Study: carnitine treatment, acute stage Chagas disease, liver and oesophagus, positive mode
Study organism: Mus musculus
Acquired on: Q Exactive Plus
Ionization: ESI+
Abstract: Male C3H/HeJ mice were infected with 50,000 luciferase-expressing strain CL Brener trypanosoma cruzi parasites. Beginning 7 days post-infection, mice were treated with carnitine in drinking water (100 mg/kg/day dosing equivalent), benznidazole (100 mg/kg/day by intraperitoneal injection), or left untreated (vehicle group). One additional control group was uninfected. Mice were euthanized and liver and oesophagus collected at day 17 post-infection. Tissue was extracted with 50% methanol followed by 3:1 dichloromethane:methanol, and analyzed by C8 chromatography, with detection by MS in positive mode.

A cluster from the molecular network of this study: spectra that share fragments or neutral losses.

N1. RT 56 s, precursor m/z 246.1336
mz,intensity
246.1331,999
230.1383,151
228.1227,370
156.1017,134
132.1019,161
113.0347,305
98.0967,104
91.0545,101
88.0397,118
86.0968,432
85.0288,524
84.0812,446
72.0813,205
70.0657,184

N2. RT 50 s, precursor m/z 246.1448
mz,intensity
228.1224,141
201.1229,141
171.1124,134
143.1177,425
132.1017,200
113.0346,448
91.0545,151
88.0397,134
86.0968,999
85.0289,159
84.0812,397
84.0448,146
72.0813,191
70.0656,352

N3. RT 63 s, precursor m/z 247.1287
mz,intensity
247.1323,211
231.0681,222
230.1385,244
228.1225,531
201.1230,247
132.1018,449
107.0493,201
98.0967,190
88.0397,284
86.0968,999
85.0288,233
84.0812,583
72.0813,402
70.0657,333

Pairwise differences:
N3 = N1 +N -CH (0.9951)
N3 = N2 +O -HN (0.9839)

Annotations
N1: Lipid: CAR 4:1;O (C11H19NO5, [M+H]+).
N3: Likely formula C10H18N2O5 ([M+H]+, ion C10H19N2O5+). Class: Carboxylic acids and derivatives.
N2: Likely formula C10H19N3O4 ([M+H]+, ion C10H20N3O4+). Class: Carboxylic acids and derivatives.
